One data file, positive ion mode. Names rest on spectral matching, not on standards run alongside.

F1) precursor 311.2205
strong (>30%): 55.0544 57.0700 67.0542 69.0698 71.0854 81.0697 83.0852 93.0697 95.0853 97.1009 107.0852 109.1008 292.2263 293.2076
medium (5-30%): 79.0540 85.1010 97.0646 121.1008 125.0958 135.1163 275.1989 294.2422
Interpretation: Ion formula C18H31O4+; adduct and structure open. Eluted at 7 s.
Fragment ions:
- 55.0544 C4H7+
- 57.0700 C4H9+
- 67.0542 C5H7+
- 69.0698 C5H9+
- 71.0854 C5H11+
- 79.0540 C6H7+
- 81.0697 C6H9+
- 83.0852 C6H11+
- 85.1010 C6H13+
- 93.0697 C7H9+
- 95.0853 C7H11+
- 97.0646 C6H9O+
- 97.1009 C7H13+
- 107.0852 C8H11+
- 109.1008 C8H13+
- 121.1008 C9H13+
- 125.0958 C8H13O+
- 135.1163 C10H15+
- 275.1989 C18H27O2+ (2 H2O lost)

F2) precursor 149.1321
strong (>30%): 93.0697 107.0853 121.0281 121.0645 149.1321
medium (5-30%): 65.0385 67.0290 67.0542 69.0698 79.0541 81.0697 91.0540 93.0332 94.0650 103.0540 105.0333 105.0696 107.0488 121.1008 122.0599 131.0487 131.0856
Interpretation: Ion formula C11H17+; adduct and structure open. Eluted at 9 s.
Fragment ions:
- 65.0385 C5H5+ (C6H12 lost)
- 67.0542 C5H7+ (C6H10 lost)
- 69.0698 C5H9+ (C6H8 lost)
- 79.0541 C6H7+ (C5H10 lost)
- 81.0697 C6H9+ (C5H8 lost)
- 91.0540 C7H7+ (C4H10 lost)
- 93.0697 C7H9+ (C4H8 lost)
- 105.0696 C8H9+ (C3H8 lost)
- 107.0853 C8H11+ (C3H6 lost)
- 121.1008 C9H13+ (C2H4 lost)
- 149.1321 C11H17+ (precursor)

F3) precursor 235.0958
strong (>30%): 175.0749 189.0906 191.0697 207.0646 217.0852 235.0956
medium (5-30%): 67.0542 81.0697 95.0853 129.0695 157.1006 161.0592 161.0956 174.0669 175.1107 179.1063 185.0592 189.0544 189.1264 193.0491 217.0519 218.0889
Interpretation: Ion C13H15O4+, likely [M+H]+ of C13H14O4; structure open. Eluted at 5 s.
Fragment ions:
- 67.0542 C5H7+
- 81.0697 C6H9+
- 95.0853 C7H11+
- 129.0695 C10H9+
- 157.1006 C12H13+ (CH2O4 lost)
- 161.0592 C10H9O2+ (C3H6O2 lost)
- 161.0956 C11H13O+ (C2H2O3 lost)
- 174.0669 C11H10O2+•
- 175.0749 C11H11O2+ (C2H4O2 lost)
- 179.1063 C11H15O2+ (C2O2 lost)
- 185.0592 C12H9O2+ (CH6O2 lost)
- 189.0544 C11H9O3+ (C2H6O lost)
- 189.0906 C12H13O2+ (CH2O2 lost)
- 191.0697 C11H11O3+ (C2H4O lost)
- 193.0491 C10H9O4+ (C3H6 lost)
- 207.0646 C11H11O4+ (C2H4 lost)
- 217.0852 C13H13O3+ (H2O lost)
- 235.0956 C13H15O4+ (precursor)

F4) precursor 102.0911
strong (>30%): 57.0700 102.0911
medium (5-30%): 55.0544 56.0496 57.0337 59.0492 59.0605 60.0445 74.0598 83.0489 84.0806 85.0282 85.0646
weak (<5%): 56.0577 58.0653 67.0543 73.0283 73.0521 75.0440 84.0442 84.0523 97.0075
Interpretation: Ion formula C5H12NO+; adduct and structure open. Eluted at 9 s.
Fragment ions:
- 55.0544 C4H7+ (CH5NO lost)
- 56.0496 C3H6N+ (C2H6O lost)
- 57.0337 C3H5O+ (C2H7N lost)
- 57.0700 C4H9+ (CH3NO lost)
- 58.0653 C3H8N+ (C2H4O lost)
- 59.0492 C3H7O+ (C2H5N lost)
- 60.0445 C2H6NO+ (C3H6 lost)
- 67.0543 C5H7+ (H2O + NH3 lost)
- 74.0598 C3H8NO+ (C2H4 lost)
- 84.0806 C5H10N+ (H2O lost)
- 85.0646 C5H9O+ (NH3 lost)
- 102.0911 C5H12NO+ (precursor)

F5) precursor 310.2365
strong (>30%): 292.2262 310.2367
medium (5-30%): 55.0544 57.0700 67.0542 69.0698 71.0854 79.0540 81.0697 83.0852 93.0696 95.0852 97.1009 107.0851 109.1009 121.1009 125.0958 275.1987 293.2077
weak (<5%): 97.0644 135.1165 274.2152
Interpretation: Ion formula C18H32NO3+; adduct and structure open. Eluted at 7 s.
Fragment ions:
- 55.0544 C4H7+
- 57.0700 C4H9+
- 67.0542 C5H7+
- 69.0698 C5H9+
- 71.0854 C5H11+
- 79.0540 C6H7+
- 81.0697 C6H9+
- 83.0852 C6H11+
- 93.0696 C7H9+
- 95.0852 C7H11+
- 97.0644 C6H9O+
- 97.1009 C7H13+
- 107.0851 C8H11+
- 109.1009 C8H13+
- 121.1009 C9H13+
- 125.0958 C8H13O+
- 135.1165 C10H15+
- 274.2152 C18H28NO+ (2 H2O lost)
- 292.2262 C18H30NO2+ (H2O lost)
- 310.2367 C18H32NO3+ (precursor)

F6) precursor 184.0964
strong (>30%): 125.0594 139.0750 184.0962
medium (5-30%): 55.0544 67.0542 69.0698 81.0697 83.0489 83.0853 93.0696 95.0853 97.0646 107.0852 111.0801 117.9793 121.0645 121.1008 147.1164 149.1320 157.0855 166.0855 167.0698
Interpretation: Ion formula C9H14NO3+; adduct and structure open. Eluted at 5 s.
Fragment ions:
- 55.0544 C4H7+
- 67.0542 C5H7+
- 69.0698 C5H9+
- 81.0697 C6H9+
- 83.0489 C5H7O+
- 83.0853 C6H11+
- 93.0696 C7H9+ (C2H5NO3 lost)
- 95.0853 C7H11+ (C2H3NO3 lost)
- 97.0646 C6H9O+ (C3H5NO2 lost)
- 107.0852 C8H11+ (CH3NO3 lost)
- 111.0801 C7H11O+ (C2H3NO2 lost)
- 121.0645 C8H9O+ (CH5NO2 lost)
- 125.0594 C7H9O2+ (C2H5NO lost)
- 139.0750 C8H11O2+ (CH3NO lost)
- 157.0855 C8H13O3+ (HCN lost)
- 166.0855 C9H12NO2+ (H2O lost)
- 167.0698 C9H11O3+ (NH3 lost)
- 184.0962 C9H14NO3+ (precursor)

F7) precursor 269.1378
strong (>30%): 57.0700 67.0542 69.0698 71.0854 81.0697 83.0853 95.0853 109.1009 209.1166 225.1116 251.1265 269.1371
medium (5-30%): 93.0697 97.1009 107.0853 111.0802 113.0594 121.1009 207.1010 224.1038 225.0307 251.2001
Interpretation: Ion formula C14H21O5+; adduct and structure open. Eluted at 9 s.
Fragment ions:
- 57.0700 C4H9+
- 67.0542 C5H7+
- 69.0698 C5H9+
- 71.0854 C5H11+
- 81.0697 C6H9+
- 83.0853 C6H11+
- 93.0697 C7H9+
- 95.0853 C7H11+
- 97.1009 C7H13+
- 107.0853 C8H11+
- 109.1009 C8H13+
- 111.0802 C7H11O+
- 113.0594 C6H9O2+
- 121.1009 C9H13+
- 207.1010 C12H15O3+ (C2H6O2 lost)
- 209.1166 C12H17O3+ (C2H4O2 lost)
- 224.1038 C12H16O4+•
- 225.1116 C12H17O4+ (C2H4O lost)
- 251.1265 C14H19O4+ (H2O lost)
- 269.1371 C14H21O5+ (precursor)

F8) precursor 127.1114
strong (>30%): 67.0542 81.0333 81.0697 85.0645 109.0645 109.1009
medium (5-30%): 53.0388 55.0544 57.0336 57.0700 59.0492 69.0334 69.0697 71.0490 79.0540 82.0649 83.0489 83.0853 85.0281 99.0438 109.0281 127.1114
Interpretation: Ion C8H15O+, likely [M+H]+ of C8H14O; structure open. Eluted at 9 s.
Fragment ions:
- 53.0388 C4H5+ (C4H10O lost)
- 55.0544 C4H7+ (C4H8O lost)
- 57.0336 C3H5O+ (C5H10 lost)
- 57.0700 C4H9+ (C4H6O lost)
- 59.0492 C3H7O+ (C5H8 lost)
- 67.0542 C5H7+ (C3H8O lost)
- 69.0334 C4H5O+ (C4H10 lost)
- 69.0697 C5H9+ (C3H6O lost)
- 71.0490 C4H7O+ (C4H8 lost)
- 79.0540 C6H7+ (C2H8O lost)
- 81.0697 C6H9+ (C2H6O lost)
- 83.0489 C5H7O+ (C3H8 lost)
- 83.0853 C6H11+ (C2H4O lost)
- 85.0645 C5H9O+ (C3H6 lost)
- 109.1009 C8H13+ (H2O lost)
- 127.1114 C8H15O+ (precursor)

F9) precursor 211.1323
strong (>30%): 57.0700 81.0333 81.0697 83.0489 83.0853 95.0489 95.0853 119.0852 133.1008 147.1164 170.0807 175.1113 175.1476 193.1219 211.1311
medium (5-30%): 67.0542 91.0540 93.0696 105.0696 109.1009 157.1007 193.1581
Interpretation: Precursor ion composition C12H19O3+; no structure assigned. Eluted at 5 s.
Fragment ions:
- 57.0700 C4H9+
- 67.0542 C5H7+
- 81.0333 C5H5O+
- 81.0697 C6H9+
- 83.0489 C5H7O+
- 83.0853 C6H11+
- 91.0540 C7H7+
- 93.0696 C7H9+
- 95.0489 C6H7O+
- 95.0853 C7H11+
- 105.0696 C8H9+
- 109.1009 C8H13+
- 119.0852 C9H11+ (C3H8O3 lost)
- 133.1008 C10H13+ (C2H6O3 lost)
- 147.1164 C11H15+ (CH2O2 + H2O lost)
- 157.1007 C12H13+ (3 H2O lost)
- 175.1113 C12H15O+ (2 H2O lost)
- 193.1219 C12H17O2+ (H2O lost)
- 211.1311 C12H19O3+ (precursor)

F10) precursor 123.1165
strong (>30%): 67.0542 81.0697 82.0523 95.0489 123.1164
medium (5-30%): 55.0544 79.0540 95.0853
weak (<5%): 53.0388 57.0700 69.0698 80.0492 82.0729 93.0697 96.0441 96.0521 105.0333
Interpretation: Ion formula C9H15+; adduct and structure open. Eluted at 5 s.
Fragment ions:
- 55.0544 C4H7+ (C5H8 lost)
- 67.0542 C5H7+ (C4H8 lost)
- 79.0540 C6H7+ (C3H8 lost)
- 81.0697 C6H9+ (C3H6 lost)
- 95.0853 C7H11+ (C2H4 lost)
- 123.1164 C9H15+ (precursor)

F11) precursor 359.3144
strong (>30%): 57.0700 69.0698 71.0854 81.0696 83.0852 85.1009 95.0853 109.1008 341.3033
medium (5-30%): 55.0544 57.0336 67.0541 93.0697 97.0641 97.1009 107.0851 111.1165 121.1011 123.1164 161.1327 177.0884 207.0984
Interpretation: Ion C21H43O4+, likely [M+H]+ of C21H42O4; structure open. Class: Glycerolipids. Eluted at 8 s.
Fragment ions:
- 55.0544 C4H7+
- 57.0336 C3H5O+
- 57.0700 C4H9+
- 67.0541 C5H7+
- 69.0698 C5H9+
- 71.0854 C5H11+
- 81.0696 C6H9+
- 83.0852 C6H11+
- 85.1009 C6H13+
- 93.0697 C7H9+
- 95.0853 C7H11+
- 97.0641 C6H9O+
- 97.1009 C7H13+
- 107.0851 C8H11+
- 109.1008 C8H13+
- 111.1165 C8H15+
- 121.1011 C9H13+
- 123.1164 C9H15+
- 161.1327 C12H17+
- 341.3033 C21H41O3+ (H2O lost)

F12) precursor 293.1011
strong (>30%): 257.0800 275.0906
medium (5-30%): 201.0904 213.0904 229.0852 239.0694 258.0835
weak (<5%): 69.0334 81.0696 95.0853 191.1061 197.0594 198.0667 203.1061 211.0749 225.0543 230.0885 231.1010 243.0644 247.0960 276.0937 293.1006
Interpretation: Altenuene, C15H16O6, [M+H]+, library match (level 2). SMILES COc1cc(O)c2c(c1)C1=CC(O)C(O)CC1(C)OC2=O. Class: Organoheterocyclic compounds / Benzopyrans. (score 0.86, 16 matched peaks). Eluted at 4 s.
Fragment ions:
- 69.0334 C4H5O+
- 191.1061 C12H15O2+
- 197.0594 C13H9O2+ (C2H8O4 lost)
- 201.0904 C13H13O2+ (C2H4O4 lost)
- 203.1061 C13H15O2+ (C2H2O4 lost)
- 211.0749 C14H11O2+ (CH6O4 lost)
- 213.0904 C14H13O2+ (CH4O4 lost)
- 225.0543 C14H9O3+ (CH8O3 lost)
- 229.0852 C14H13O3+ (CH2O2 + H2O lost)
- 231.1010 C14H15O3+ (CH2O3 lost)
- 239.0694 C15H11O3+ (3 H2O lost)
- 257.0800 C15H13O4+ (2 H2O lost)
- 275.0906 C15H15O5+ (H2O lost)
- 293.1006 C15H17O6+ (precursor)

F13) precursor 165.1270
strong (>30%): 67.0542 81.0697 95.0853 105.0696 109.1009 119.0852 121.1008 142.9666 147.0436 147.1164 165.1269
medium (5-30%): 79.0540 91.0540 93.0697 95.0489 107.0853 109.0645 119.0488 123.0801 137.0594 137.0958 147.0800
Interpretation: Ion formula C11H17O+; adduct and structure open. Eluted at 7 s.
Fragment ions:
- 67.0542 C5H7+ (C6H10O lost)
- 79.0540 C6H7+ (C5H10O lost)
- 81.0697 C6H9+ (C5H8O lost)
- 91.0540 C7H7+ (C4H10O lost)
- 93.0697 C7H9+ (C4H8O lost)
- 95.0489 C6H7O+ (C5H10 lost)
- 95.0853 C7H11+ (C4H6O lost)
- 105.0696 C8H9+ (C3H8O lost)
- 107.0853 C8H11+ (C3H6O lost)
- 109.0645 C7H9O+ (C4H8 lost)
- 109.1009 C8H13+ (C3H4O lost)
- 119.0852 C9H11+ (C2H6O lost)
- 121.1008 C9H13+ (C2H4O lost)
- 123.0801 C8H11O+ (C3H6 lost)
- 137.0958 C9H13O+ (C2H4 lost)
- 147.1164 C11H15+ (H2O lost)
- 165.1269 C11H17O+ (precursor)

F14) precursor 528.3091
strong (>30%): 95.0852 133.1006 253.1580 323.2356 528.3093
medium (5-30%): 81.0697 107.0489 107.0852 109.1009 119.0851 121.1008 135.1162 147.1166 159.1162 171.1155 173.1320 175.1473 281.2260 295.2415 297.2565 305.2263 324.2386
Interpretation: Ion formula C34H42NO4+; adduct and structure open. Eluted at 7 s.
Fragment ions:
- 81.0697 C6H9+
- 95.0852 C7H11+
- 107.0489 C7H7O+
- 107.0852 C8H11+
- 109.1009 C8H13+
- 119.0851 C9H11+
- 121.1008 C9H13+
- 133.1006 C10H13+
- 135.1162 C10H15+
- 147.1166 C11H15+
- 159.1162 C12H15+
- 171.1155 C13H15+
- 173.1320 C13H17+
- 175.1473 C13H19+
- 253.1580 C18H21O+
- 281.2260 C21H29+
- 295.2415 C22H31+
- 297.2565 C22H33+
- 305.2263 C23H29+
- 323.2356 C23H31O+
- 528.3093 C34H42NO4+ (precursor)

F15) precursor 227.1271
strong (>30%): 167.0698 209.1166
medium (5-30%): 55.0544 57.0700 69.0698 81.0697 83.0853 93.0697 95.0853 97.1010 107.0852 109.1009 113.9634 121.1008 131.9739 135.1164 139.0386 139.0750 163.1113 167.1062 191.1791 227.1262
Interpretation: Ion C12H19O4+, likely [M+H]+ of C12H18O4; structure open. Eluted at 6 s.
Fragment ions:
- 55.0544 C4H7+
- 57.0700 C4H9+
- 69.0698 C5H9+
- 81.0697 C6H9+
- 83.0853 C6H11+
- 93.0697 C7H9+
- 95.0853 C7H11+
- 97.1010 C7H13+
- 107.0852 C8H11+
- 109.1009 C8H13+
- 121.1008 C9H13+
- 135.1164 C10H15+ (C2H4O4 lost)
- 139.0386 C7H7O3+ (C5H12O lost)
- 139.0750 C8H11O2+ (C4H8O2 lost)
- 163.1113 C11H15O+ (CH2O2 + H2O lost)
- 167.0698 C9H11O3+ (C3H8O lost)
- 167.1062 C10H15O2+ (C2H4O2 lost)
- 209.1166 C12H17O3+ (H2O lost)
- 227.1262 C12H19O4+ (precursor)

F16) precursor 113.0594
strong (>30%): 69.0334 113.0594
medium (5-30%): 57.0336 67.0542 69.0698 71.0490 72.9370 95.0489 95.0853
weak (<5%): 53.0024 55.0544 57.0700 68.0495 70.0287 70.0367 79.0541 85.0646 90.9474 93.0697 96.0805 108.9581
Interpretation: Ion formula C6H9O2+; adduct and structure open. Eluted at 4 s.
Fragment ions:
- 57.0336 C3H5O+ (C3H4O lost)
- 67.0542 C5H7+ (CH2O2 lost)
- 69.0334 C4H5O+ (C2H4O lost)
- 69.0698 C5H9+ (CO2 lost)
- 71.0490 C4H7O+ (C2H2O lost)
- 85.0646 C5H9O+ (CO lost)
- 95.0489 C6H7O+ (H2O lost)
- 113.0594 C6H9O2+ (precursor)
Possible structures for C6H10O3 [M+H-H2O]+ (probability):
- (Hydroxyethyl)methacrylate, C=C(C)C(=O)OCCO (0.14)
- not listed (0.86)

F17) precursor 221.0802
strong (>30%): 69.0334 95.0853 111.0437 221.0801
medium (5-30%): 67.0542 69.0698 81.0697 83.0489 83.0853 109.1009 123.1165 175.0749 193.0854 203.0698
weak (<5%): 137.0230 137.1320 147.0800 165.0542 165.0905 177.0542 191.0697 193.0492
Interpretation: Ion formula C12H13O4+; adduct and structure open. Possibly formed in the source. Eluted at 4 s.
Fragment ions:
- 67.0542 C5H7+
- 69.0334 C4H5O+
- 69.0698 C5H9+
- 81.0697 C6H9+
- 83.0489 C5H7O+
- 111.0437 C6H7O2+
- 137.0230 C7H5O3+ (C5H8O lost)
- 147.0800 C10H11O+ (C2H2O3 lost)
- 165.0542 C9H9O3+ (C3H4O lost)
- 165.0905 C10H13O2+ (C2O2 lost)
- 175.0749 C11H11O2+ (CH2O2 lost)
- 177.0542 C10H9O3+ (C2H4O lost)
- 191.0697 C11H11O3+ (CH2O lost)
- 193.0492 C10H9O4+ (C2H4 lost)
- 193.0854 C11H13O3+ (CO lost)
- 203.0698 C12H11O3+ (H2O lost)
- 221.0801 C12H13O4+ (precursor)

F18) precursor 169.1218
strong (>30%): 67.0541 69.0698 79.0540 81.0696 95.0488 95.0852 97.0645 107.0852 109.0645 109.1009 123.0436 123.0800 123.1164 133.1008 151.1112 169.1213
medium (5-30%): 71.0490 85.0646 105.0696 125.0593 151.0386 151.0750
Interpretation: The ion is best explained as C10H17O2+. Eluted at 7 s.
Fragment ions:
- 67.0541 C5H7+
- 69.0698 C5H9+
- 71.0490 C4H7O+ (C6H10O lost)
- 79.0540 C6H7+ (C4H10O2 lost)
- 81.0696 C6H9+ (C4H8O2 lost)
- 85.0646 C5H9O+ (C5H8O lost)
- 95.0488 C6H7O+ (C4H10O lost)
- 95.0852 C7H11+ (C3H6O2 lost)
- 97.0645 C6H9O+ (C4H8O lost)
- 105.0696 C8H9+ (C2H8O2 lost)
- 107.0852 C8H11+ (C2H6O2 lost)
- 109.0645 C7H9O+ (C3H8O lost)
- 109.1009 C8H13+ (C2H4O2 lost)
- 123.0800 C8H11O+ (C2H6O lost)
- 123.1164 C9H15+ (CH2O2 lost)
- 125.0593 C7H9O2+ (C3H8 lost)
- 133.1008 C10H13+ (2 H2O lost)
- 151.1112 C10H15O+ (H2O lost)
- 169.1213 C10H17O2+ (precursor)

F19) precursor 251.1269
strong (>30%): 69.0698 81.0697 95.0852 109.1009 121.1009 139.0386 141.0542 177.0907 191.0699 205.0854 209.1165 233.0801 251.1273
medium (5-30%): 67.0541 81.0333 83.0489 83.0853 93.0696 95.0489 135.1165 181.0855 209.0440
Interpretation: Ion formula C14H19O4+; adduct and structure open. Eluted at 8 s.
Fragment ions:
- 67.0541 C5H7+
- 69.0698 C5H9+
- 81.0333 C5H5O+
- 81.0697 C6H9+
- 83.0489 C5H7O+
- 83.0853 C6H11+
- 93.0696 C7H9+
- 95.0489 C6H7O+
- 95.0852 C7H11+
- 109.1009 C8H13+
- 121.1009 C9H13+
- 135.1165 C10H15+
- 139.0386 C7H7O3+
- 141.0542 C7H9O3+
- 177.0907 C11H13O2+ (C3H6O2 lost)
- 181.0855 C10H13O3+ (C4H6O lost)
- 191.0699 C11H11O3+ (C3H8O lost)
- 205.0854 C12H13O3+ (C2H6O lost)
- 209.1165 C12H17O3+ (C2H2O lost)
- 251.1273 C14H19O4+ (precursor)

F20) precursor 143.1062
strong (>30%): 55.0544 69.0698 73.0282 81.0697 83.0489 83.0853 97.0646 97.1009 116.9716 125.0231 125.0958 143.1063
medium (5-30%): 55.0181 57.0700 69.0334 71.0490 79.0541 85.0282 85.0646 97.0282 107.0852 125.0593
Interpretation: Ion C8H15O2+, likely [M+H]+ of C8H14O2; structure open. Eluted at 9 s.
Fragment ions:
- 55.0181 C3H3O+ (C5H12O lost)
- 55.0544 C4H7+ (C4H8O2 lost)
- 57.0700 C4H9+ (C4H6O2 lost)
- 69.0334 C4H5O+ (C4H10O lost)
- 69.0698 C5H9+ (C3H6O2 lost)
- 71.0490 C4H7O+ (C4H8O lost)
- 73.0282 C3H5O2+ (C5H10 lost)
- 79.0541 C6H7+ (C2H8O2 lost)
- 81.0697 C6H9+ (C2H6O2 lost)
- 83.0489 C5H7O+ (C3H8O lost)
- 83.0853 C6H11+ (C2H4O2 lost)
- 85.0282 C4H5O2+ (C4H10 lost)
- 85.0646 C5H9O+ (C3H6O lost)
- 97.0646 C6H9O+ (C2H6O lost)
- 97.1009 C7H13+ (CH2O2 lost)
- 107.0852 C8H11+ (2 H2O lost)
- 125.0958 C8H13O+ (H2O lost)
- 143.1063 C8H15O2+ (precursor)

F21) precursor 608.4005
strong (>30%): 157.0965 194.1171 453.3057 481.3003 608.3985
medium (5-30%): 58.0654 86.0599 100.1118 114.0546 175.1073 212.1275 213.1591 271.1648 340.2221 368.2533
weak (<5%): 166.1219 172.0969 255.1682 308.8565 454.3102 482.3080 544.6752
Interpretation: Ion C31H54N5O7+, likely [M+H]+ of C31H53N5O7; structure open. Class: Peptidomimetics. Eluted at 8 s.
Fragment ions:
- 58.0654 C3H8N+
- 86.0599 C4H8NO+
- 100.1118 C6H14N+
- 114.0546 C5H8NO2+
- 157.0965 C7H13N2O2+
- 175.1073 C7H15N2O3+
- 194.1171 C11H16NO2+
- 212.1275 C11H18NO3+
- 213.1591 C11H21N2O2+
- 271.1648 C13H23N2O4+
- 340.2221 C17H30N3O4+
- 368.2533 C19H34N3O4+
- 453.3057 C23H41N4O5+
- 481.3003 C24H41N4O6+
- 608.3985 C31H54N5O7+ (precursor)
Possible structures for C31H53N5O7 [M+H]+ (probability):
- CCC(C)C1NC(=O)C2CCCN2C(=O)C(C(C)CC)OC(=O)CCNC(=O)C(C)N(C)C(=O)C(C(C)CC)N(C)C1=O (0.07)
- CCC(C)C1N=C(O)C2CCCN2C(=O)C(CC(C)C)OC(=O)CCN=C(O)C(C)N(C)C(=O)C(C(C)CC)N(C)C1=O (0.06)
- not listed (0.87)

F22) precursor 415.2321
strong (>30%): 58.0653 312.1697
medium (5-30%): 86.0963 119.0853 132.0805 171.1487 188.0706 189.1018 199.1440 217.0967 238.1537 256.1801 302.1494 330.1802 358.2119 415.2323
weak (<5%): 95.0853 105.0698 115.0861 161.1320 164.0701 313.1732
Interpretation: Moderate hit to Tentoxin, CC(C)CC1NC(=O)C(C)N(C)C(=O)CNC(=O)C(=Cc2ccccc2)N(C)C1=O; C22H30N4O4 as [M+H]+. The formula is firmer than the structure. (Carboxylic acids and derivatives). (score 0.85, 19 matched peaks). Eluted at 8 s.
Fragment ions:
- 58.0653 C3H8N+
- 86.0963 C5H12N+
- 115.0861 C5H11N2O+
- 132.0805 C9H10N+
- 171.1487 C9H19N2O+
- 188.0706 C11H10NO2+
- 189.1018 C11H13N2O+
- 199.1440 C10H19N2O2+
- 217.0967 C12H13N2O2+
- 238.1537 C12H20N3O2+
- 256.1801 C16H22N3+
- 302.1494 C16H20N3O3+
- 312.1697 C18H22N3O2+
- 330.1802 C18H24N3O3+ (C4H7NO lost)
- 358.2119 C20H28N3O3+ (C2H3NO lost)
- 415.2323 C22H31N4O4+ (precursor)

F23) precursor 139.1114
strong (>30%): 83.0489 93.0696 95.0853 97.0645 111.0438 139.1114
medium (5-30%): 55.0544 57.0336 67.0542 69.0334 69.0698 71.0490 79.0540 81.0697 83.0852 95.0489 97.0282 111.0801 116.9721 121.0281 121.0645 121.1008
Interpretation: Ion formula C9H15O+; adduct and structure open. Eluted at 4 s.
Fragment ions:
- 55.0544 C4H7+ (C5H8O lost)
- 57.0336 C3H5O+ (C6H10 lost)
- 67.0542 C5H7+ (C4H8O lost)
- 69.0334 C4H5O+ (C5H10 lost)
- 69.0698 C5H9+ (C4H6O lost)
- 71.0490 C4H7O+ (C5H8 lost)
- 79.0540 C6H7+ (C3H8O lost)
- 81.0697 C6H9+ (C3H6O lost)
- 83.0489 C5H7O+ (C4H8 lost)
- 83.0852 C6H11+ (C3H4O lost)
- 93.0696 C7H9+ (C2H6O lost)
- 95.0489 C6H7O+ (C3H8 lost)
- 95.0853 C7H11+ (C2H4O lost)
- 97.0645 C6H9O+ (C3H6 lost)
- 111.0801 C7H11O+ (C2H4 lost)
- 121.1008 C9H13+ (H2O lost)
- 139.1114 C9H15O+ (precursor)

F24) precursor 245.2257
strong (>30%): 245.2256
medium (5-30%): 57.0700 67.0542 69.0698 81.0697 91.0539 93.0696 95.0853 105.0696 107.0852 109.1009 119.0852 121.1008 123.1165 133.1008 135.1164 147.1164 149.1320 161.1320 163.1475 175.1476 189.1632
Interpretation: Ion formula C18H29+; adduct and structure open. Eluted at 6 s.
Fragment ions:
- 57.0700 C4H9+
- 67.0542 C5H7+
- 69.0698 C5H9+
- 81.0697 C6H9+
- 91.0539 C7H7+
- 93.0696 C7H9+
- 95.0853 C7H11+
- 105.0696 C8H9+
- 107.0852 C8H11+
- 109.1009 C8H13+
- 119.0852 C9H11+
- 121.1008 C9H13+
- 123.1165 C9H15+
- 133.1008 C10H13+
- 135.1164 C10H15+
- 147.1164 C11H15+ (C7H14 lost)
- 149.1320 C11H17+ (C7H12 lost)
- 161.1320 C12H17+ (C6H12 lost)
- 163.1475 C12H19+ (C6H10 lost)
- 175.1476 C13H19+ (C5H10 lost)
- 189.1632 C14H21+ (C4H8 lost)
- 245.2256 C18H29+ (precursor)

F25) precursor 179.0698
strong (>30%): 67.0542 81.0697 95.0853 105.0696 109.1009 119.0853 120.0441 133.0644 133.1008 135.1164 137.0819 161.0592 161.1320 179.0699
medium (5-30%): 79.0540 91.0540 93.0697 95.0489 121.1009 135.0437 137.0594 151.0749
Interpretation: Ion formula C10H11O3+; adduct and structure open. Eluted at 9 s.
Fragment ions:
- 67.0542 C5H7+
- 79.0540 C6H7+
- 81.0697 C6H9+ (C4H2O3 lost)
- 91.0540 C7H7+ (C3H4O3 lost)
- 93.0697 C7H9+ (C3H2O3 lost)
- 95.0489 C6H7O+ (C4H4O2 lost)
- 95.0853 C7H11+ (C3O3 lost)
- 105.0696 C8H9+ (C2H2O3 lost)
- 133.0644 C9H9O+ (CH2O2 lost)
- 135.0437 C8H7O2+ (C2H4O lost)
- 137.0594 C8H9O2+ (C2H2O lost)
- 151.0749 C9H11O2+ (CO lost)
- 161.0592 C10H9O2+ (H2O lost)
- 179.0699 C10H11O3+ (precursor)

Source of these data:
Species: Alternaria
MS platform: Q Exactive
Study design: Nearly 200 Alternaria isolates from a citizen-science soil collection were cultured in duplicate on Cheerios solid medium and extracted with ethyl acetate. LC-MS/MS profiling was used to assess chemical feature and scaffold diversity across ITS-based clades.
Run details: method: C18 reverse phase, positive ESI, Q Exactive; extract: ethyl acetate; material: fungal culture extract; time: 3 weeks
Dataset: Chemical and Genetic Fungal Diversity
Accession: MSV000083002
